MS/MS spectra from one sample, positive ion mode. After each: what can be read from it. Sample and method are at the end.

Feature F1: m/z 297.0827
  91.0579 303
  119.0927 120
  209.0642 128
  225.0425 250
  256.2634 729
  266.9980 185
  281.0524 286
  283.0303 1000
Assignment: Unknown. RT = 193 s

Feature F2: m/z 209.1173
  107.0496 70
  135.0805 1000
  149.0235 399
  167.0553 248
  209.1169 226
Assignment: The ion is C12H17O3+. Possibly formed in the source. RT = 205 s.
Fragment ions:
107.0496 C7H7O+
135.0805 C9H11O+ (loss of C3H6O2)
209.1169 C12H17O3+ (precursor)

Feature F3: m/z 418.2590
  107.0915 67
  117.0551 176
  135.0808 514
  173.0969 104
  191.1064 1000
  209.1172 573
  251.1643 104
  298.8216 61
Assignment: C24H36NO5+; most likely C24H32O5 as [M+NH4]+. No structure assigned. Class: Benzene and substituted derivatives. RT = 211 s.
Possible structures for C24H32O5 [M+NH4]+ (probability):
CCCOCC(O)COc1ccc(C(C)(C)c2ccc(OCC3CO3)cc2)cc1: 0.27
CC(C)OCC(O)COc1ccc(C(C)(C)c2ccc(OCC3CO3)cc2)cc1 (in silico): 0.16
something else: 0.57
Fragment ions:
117.0551 C5H9O3+
135.0808 C9H11O+
173.0969 C12H13O+
191.1064 C12H15O2+
209.1172 C12H17O3+
251.1643 C15H23O3+

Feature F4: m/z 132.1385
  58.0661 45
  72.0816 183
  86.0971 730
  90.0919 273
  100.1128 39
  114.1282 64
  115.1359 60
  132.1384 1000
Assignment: The ion is C7H18NO+. Class: Organonitrogen compounds. RT = 200 s.
Fragment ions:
58.0661 C3H8N+ (loss of C4H10O)
72.0816 C4H10N+ (loss of C3H8O)
86.0971 C5H12N+ (loss of C2H6O)
90.0919 C4H12NO+ (loss of C3H6)
100.1128 C6H14N+ (loss of CH4O)
114.1282 C7H16N+ (loss of H2O)
132.1384 C7H18NO+ (precursor)

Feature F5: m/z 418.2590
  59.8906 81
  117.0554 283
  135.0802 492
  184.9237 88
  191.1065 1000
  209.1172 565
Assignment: C24H36NO5+; most likely C24H32O5 as [M+NH4]+. No structure assigned. Class: Benzene and substituted derivatives. RT = 184 s.
Possible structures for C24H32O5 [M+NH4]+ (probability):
CCCOCC(O)COc1ccc(C(C)(C)c2ccc(OCC3CO3)cc2)cc1: 0.27
CC(C)OCC(O)COc1ccc(C(C)(C)c2ccc(OCC3CO3)cc2)cc1 (in silico): 0.16
something else: 0.57
Fragment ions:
117.0554 C5H9O3+
135.0802 C9H11O+
191.1065 C12H15O2+
209.1172 C12H17O3+

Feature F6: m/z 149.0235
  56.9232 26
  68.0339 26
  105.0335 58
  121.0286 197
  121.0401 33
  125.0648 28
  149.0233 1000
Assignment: The ion is C8H5O3+. RT = 186 s.
Fragment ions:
105.0335 C7H5O+ (loss of CO2)
121.0286 C7H5O2+ (loss of CO)
149.0233 C8H5O3+ (precursor)

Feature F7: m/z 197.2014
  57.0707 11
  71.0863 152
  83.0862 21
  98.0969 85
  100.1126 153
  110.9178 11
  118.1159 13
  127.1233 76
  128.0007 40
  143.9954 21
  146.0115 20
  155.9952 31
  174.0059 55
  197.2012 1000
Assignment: The ion is C12H25N2+. RT = 207 s.
Fragment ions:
57.0707 C4H9+
71.0863 C5H11+
83.0862 C6H11+
98.0969 C6H12N+ (loss of C6H13N)
100.1126 C6H14N+ (loss of C6H11N)
127.1233 C7H15N2+ (loss of C5H10)
197.2012 C12H25N2+ (precursor)

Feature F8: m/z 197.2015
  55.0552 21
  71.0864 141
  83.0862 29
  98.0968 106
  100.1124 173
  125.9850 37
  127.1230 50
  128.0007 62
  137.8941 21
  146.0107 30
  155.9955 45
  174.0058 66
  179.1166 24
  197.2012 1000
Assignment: The ion is C12H25N2+. RT = 189 s.
Fragment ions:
55.0552 C4H7+
71.0864 C5H11+
83.0862 C6H11+
98.0968 C6H12N+ (loss of C6H13N)
100.1124 C6H14N+ (loss of C6H11N)
127.1230 C7H15N2+ (loss of C5H10)
197.2012 C12H25N2+ (precursor)

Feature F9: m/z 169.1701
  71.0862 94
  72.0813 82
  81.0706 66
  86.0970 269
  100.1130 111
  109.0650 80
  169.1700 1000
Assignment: The ion is C10H21N2+. RT = 184 s.
Fragment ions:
71.0862 C5H11+ (loss of C5H10N2)
72.0813 C4H10N+ (loss of C6H11N)
81.0706 C6H9+ (loss of C4H12N2)
86.0970 C5H12N+ (loss of C5H9N)
100.1130 C6H14N+ (loss of C4H7N)
169.1700 C10H21N2+ (precursor)

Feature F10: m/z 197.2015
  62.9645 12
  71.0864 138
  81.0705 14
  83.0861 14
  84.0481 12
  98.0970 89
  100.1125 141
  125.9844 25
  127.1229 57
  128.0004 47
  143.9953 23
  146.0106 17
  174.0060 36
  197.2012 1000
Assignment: The ion is C12H25N2+. RT = 198 s.
Fragment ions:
71.0864 C5H11+
81.0705 C6H9+
83.0861 C6H11+
98.0970 C6H12N+ (loss of C6H13N)
100.1125 C6H14N+ (loss of C6H11N)
127.1229 C7H15N2+ (loss of C5H10)
197.2012 C12H25N2+ (precursor)

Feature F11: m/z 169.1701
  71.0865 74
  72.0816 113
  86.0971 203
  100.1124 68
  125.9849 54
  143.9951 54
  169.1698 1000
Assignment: The ion is C10H21N2+. RT = 194 s.
Fragment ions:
71.0865 C5H11+ (loss of C5H10N2)
72.0816 C4H10N+ (loss of C6H11N)
86.0971 C5H12N+ (loss of C5H9N)
100.1124 C6H14N+ (loss of C4H7N)
169.1698 C10H21N2+ (precursor)

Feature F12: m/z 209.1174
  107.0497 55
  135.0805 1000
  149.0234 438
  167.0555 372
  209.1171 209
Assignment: The ion is C12H17O3+. Possibly formed in the source. RT = 196 s.
Fragment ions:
107.0497 C7H7O+
135.0805 C9H11O+ (loss of C3H6O2)
209.1171 C12H17O3+ (precursor)

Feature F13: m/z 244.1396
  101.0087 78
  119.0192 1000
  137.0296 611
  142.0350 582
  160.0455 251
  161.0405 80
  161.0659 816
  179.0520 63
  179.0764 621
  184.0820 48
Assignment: No confident match or formula. RT = 198 s

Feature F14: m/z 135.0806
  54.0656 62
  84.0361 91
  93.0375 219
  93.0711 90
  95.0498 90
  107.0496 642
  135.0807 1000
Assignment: The ion is C9H11O+. RT = 198 s.
Possible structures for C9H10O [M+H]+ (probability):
Chavicol, C=CCc1ccc(O)cc1: 0.04
nona-1,3,5,6,8-pentaen-4-ol, C=CC=C=CC(O)=CC=C: 0.04
2-allylphenol, C=CCc1ccccc1O: 0.04
something else: 0.88
Fragment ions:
93.0711 C7H9+ (loss of C2H2O)
95.0498 C6H7O+ (loss of C3H4)
107.0496 C7H7O+ (loss of C2H4)
135.0807 C9H11O+ (precursor)

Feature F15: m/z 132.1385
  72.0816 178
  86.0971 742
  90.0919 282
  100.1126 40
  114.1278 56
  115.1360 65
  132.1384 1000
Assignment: The ion is C7H18NO+. Class: Organonitrogen compounds. RT = 210 s.
Fragment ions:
72.0816 C4H10N+ (loss of C3H8O)
86.0971 C5H12N+ (loss of C2H6O)
90.0919 C4H12NO+ (loss of C3H6)
100.1126 C6H14N+ (loss of CH4O)
114.1278 C7H16N+ (loss of H2O)
132.1384 C7H18NO+ (precursor)

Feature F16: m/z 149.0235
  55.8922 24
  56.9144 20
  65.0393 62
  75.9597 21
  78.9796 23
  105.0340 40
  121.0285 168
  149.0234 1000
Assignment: The ion is C8H5O3+. RT = 195 s.
Fragment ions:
65.0393 C5H5+ (loss of C3O3)
105.0340 C7H5O+ (loss of CO2)
121.0285 C7H5O2+ (loss of CO)
149.0234 C8H5O3+ (precursor)

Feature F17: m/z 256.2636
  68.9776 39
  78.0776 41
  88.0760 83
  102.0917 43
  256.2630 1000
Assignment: The ion is C16H34NO+. RT = 199 s.
Possible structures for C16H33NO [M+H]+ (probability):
Palmitamide, CCCCCCCCCCCCCCCC(N)=O: 0.37
N-(12-methyltridecyl)acetamide, CC(=O)NCCCCCCCCCCCC(C)C: 0.04
N-tetradecylacetamide, CCCCCCCCCCCCCCNC(C)=O: 0.04
something else: 0.55
Fragment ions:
88.0760 C4H10NO+
102.0917 C5H12NO+
256.2630 C16H34NO+ (precursor)

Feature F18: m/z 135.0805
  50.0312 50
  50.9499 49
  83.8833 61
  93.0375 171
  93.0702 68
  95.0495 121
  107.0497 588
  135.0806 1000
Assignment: The ion is C9H11O+. RT = 207 s.
Fragment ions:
93.0702 C7H9+ (loss of C2H2O)
95.0495 C6H7O+ (loss of C3H4)
107.0497 C7H7O+ (loss of C2H4)
135.0806 C9H11O+ (precursor)

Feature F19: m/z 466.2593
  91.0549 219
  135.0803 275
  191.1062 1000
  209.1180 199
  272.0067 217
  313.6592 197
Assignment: C28H36NO5+; most likely C28H32O5 as [M+NH4]+. No structure assigned. Class: Benzene and substituted derivatives. RT = 195 s.
Possible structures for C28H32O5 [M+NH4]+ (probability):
CC(C)(c1ccc(OCC(O)COCc2ccccc2)cc1)c1ccc(OCC2CO2)cc1 (in silico): 0.19
something else: 0.81
Fragment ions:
91.0549 C7H7+
135.0803 C9H11O+
191.1062 C12H15O2+
209.1180 C12H17O3+

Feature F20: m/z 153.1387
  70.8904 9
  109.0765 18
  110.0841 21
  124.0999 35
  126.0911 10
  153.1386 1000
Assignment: The ion is C9H17N2+. RT = 207 s.
Fragment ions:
109.0765 C6H9N2+ (loss of C3H8)
153.1386 C9H17N2+ (precursor)

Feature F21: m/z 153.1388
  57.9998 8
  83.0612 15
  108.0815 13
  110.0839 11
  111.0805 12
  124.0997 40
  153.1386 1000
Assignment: The ion is C9H17N2+. RT = 198 s.
Fragment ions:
83.0612 C4H7N2+ (loss of C5H10)
108.0815 C7H10N+ (loss of C2H7N)
153.1386 C9H17N2+ (precursor)

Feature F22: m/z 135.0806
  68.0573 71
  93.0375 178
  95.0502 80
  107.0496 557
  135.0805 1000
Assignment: The ion is C9H11O+. RT = 188 s.
Possible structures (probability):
1-phenoxypropan-2-ol, CC(O)COc1ccccc1 as [M+H-H2O]+: 0.15
anol, CC=Cc1ccc(O)cc1 as [M+H]+: 0.05
something else: 0.80
Fragment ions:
95.0502 C6H7O+ (loss of C3H4)
107.0496 C7H7O+ (loss of C2H4)
135.0805 C9H11O+ (precursor)

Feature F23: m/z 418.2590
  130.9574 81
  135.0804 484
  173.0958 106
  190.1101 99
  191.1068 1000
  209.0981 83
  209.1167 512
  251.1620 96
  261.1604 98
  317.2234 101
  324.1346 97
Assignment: C24H36NO5+; most likely C24H32O5 as [M+NH4]+. No structure assigned. Class: Benzene and substituted derivatives. RT = 193 s.
Possible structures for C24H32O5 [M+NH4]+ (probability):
CCCOCC(O)COc1ccc(C(C)(C)c2ccc(OCC3CO3)cc2)cc1: 0.27
CC(C)OCC(O)COc1ccc(C(C)(C)c2ccc(OCC3CO3)cc2)cc1 (in silico): 0.16
something else: 0.57
Fragment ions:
135.0804 C9H11O+
173.0958 C12H13O+
191.1068 C12H15O2+
209.0981 C15H13O+
209.1167 C12H17O3+

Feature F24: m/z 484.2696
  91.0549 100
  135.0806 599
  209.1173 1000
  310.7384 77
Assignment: C28H38NO6+; most likely C28H34O6 as [M+NH4]+. No structure assigned. Class: Benzene and substituted derivatives. RT = 205 s.
Possible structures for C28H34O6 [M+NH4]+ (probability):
CC(C)(c1ccc(OCC(O)CO)cc1)c1ccc(OCC(O)COCc2ccccc2)cc1 (in silico): 0.22
something else: 0.78
Fragment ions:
91.0549 C7H7+
135.0806 C9H11O+
209.1173 C12H17O3+

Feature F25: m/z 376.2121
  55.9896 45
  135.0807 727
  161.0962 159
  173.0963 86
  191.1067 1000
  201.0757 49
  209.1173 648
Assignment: [M+NH4]+ of Bisphenol A (2,3-dihydroxypropyl) glycidyl ether (C21H26O5); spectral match. CC(C)(c1ccc(OCC(O)CO)cc1)c1ccc(OCC2CO2)cc1. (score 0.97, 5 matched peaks). RT = 198 s.
Fragment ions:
135.0807 C9H11O+
161.0962 C11H13O+
173.0963 C12H13O+
191.1067 C12H15O2+ (*C(C)(C)c1ccc(OCC2CO2)cc1)
209.1173 C12H17O3+ (*C(C)(C)c1ccc(OCC(O)CO)cc1)

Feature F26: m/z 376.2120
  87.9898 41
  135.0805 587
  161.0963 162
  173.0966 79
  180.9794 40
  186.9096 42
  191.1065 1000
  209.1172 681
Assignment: [M+NH4]+ of Bisphenol A (2,3-dihydroxypropyl) glycidyl ether (C21H26O5); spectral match. CC(C)(c1ccc(OCC(O)CO)cc1)c1ccc(OCC2CO2)cc1. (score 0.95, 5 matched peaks). RT = 207 s.
Fragment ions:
135.0805 C9H11O+
161.0963 C11H13O+
173.0966 C12H13O+
191.1065 C12H15O2+ (*C(C)(C)c1ccc(OCC2CO2)cc1)
209.1172 C12H17O3+ (*C(C)(C)c1ccc(OCC(O)CO)cc1)

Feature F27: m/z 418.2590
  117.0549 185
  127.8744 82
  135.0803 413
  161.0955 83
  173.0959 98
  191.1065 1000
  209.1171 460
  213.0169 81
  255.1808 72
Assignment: C24H36NO5+; most likely C24H32O5 as [M+NH4]+. No structure assigned. Class: Benzene and substituted derivatives. RT = 202 s.
Possible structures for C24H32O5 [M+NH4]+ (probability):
CCCOCC(O)COc1ccc(C(C)(C)c2ccc(OCC3CO3)cc2)cc1: 0.27
CC(C)OCC(O)COc1ccc(C(C)(C)c2ccc(OCC3CO3)cc2)cc1 (in silico): 0.16
something else: 0.57
Fragment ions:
117.0549 C5H9O3+
135.0803 C9H11O+
161.0955 C11H13O+
173.0959 C12H13O+
191.1065 C12H15O2+
209.1171 C12H17O3+

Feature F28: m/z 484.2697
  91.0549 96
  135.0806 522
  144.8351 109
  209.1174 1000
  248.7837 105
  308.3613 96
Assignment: C28H38NO6+; most likely C28H34O6 as [M+NH4]+. No structure assigned. Class: Benzene and substituted derivatives. RT = 187 s.
Possible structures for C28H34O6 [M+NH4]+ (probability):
CC(C)(c1ccc(OCC(O)CO)cc1)c1ccc(OCC(O)COCc2ccccc2)cc1 (in silico): 0.22
something else: 0.78
Fragment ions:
91.0549 C7H7+
135.0806 C9H11O+
209.1174 C12H17O3+

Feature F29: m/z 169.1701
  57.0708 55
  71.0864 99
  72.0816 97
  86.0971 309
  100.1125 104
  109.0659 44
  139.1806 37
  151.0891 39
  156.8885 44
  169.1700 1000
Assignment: The ion is C10H21N2+. RT = 204 s.
Fragment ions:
57.0708 C4H9+
71.0864 C5H11+ (loss of C5H10N2)
72.0816 C4H10N+ (loss of C6H11N)
86.0971 C5H12N+ (loss of C5H9N)
100.1125 C6H14N+ (loss of C4H7N)
169.1700 C10H21N2+ (precursor)

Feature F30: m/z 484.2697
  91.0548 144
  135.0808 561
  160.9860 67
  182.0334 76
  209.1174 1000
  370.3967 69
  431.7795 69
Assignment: C28H38NO6+; most likely C28H34O6 as [M+NH4]+. No structure assigned. Class: Benzene and substituted derivatives. RT = 196 s.
Possible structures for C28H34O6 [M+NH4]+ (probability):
CC(C)(c1ccc(OCC(O)CO)cc1)c1ccc(OCC(O)COCc2ccccc2)cc1 (in silico): 0.22
something else: 0.78
Fragment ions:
91.0548 C7H7+
135.0808 C9H11O+
209.1174 C12H17O3+

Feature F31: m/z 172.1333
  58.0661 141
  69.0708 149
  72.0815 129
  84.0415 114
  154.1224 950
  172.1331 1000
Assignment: C9H18NO2+; most likely C9H17NO2 as [M+H]+. No structure assigned. RT = 196 s.
Fragment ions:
58.0661 C3H8N+
69.0708 C5H9+
72.0815 C4H10N+
154.1224 C9H16NO+ (loss of H2O)
172.1331 C9H18NO2+ (precursor)

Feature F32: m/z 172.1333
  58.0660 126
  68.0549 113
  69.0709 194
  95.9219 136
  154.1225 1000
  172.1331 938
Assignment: C9H18NO2+; most likely C9H17NO2 as [M+H]+. No structure assigned. RT = 186 s.
Fragment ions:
58.0660 C3H8N+
69.0709 C5H9+
154.1225 C9H16NO+ (loss of H2O)
172.1331 C9H18NO2+ (precursor)

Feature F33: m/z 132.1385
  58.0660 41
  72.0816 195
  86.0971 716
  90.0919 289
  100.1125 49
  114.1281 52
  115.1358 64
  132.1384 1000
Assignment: The ion is C7H18NO+. Class: Organonitrogen compounds. RT = 191 s.
Fragment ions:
58.0660 C3H8N+ (loss of C4H10O)
72.0816 C4H10N+ (loss of C3H8O)
86.0971 C5H12N+ (loss of C2H6O)
90.0919 C4H12NO+ (loss of C3H6)
100.1125 C6H14N+ (loss of CH4O)
114.1281 C7H16N+ (loss of H2O)
132.1384 C7H18NO+ (precursor)

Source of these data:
Organism: Homo sapiens
MS platform: Thermo Scientific Q Exactive Orbitrap
Sample metadata: time: run-in start (before transplantation); method: lipidomics positive mode; treatment: intracerebroventricular transplantation of allogeneic neural stem cells; clinical group: secondary progressive multiple sclerosis; material: cerebrospinal fluid; time group: START
Dataset: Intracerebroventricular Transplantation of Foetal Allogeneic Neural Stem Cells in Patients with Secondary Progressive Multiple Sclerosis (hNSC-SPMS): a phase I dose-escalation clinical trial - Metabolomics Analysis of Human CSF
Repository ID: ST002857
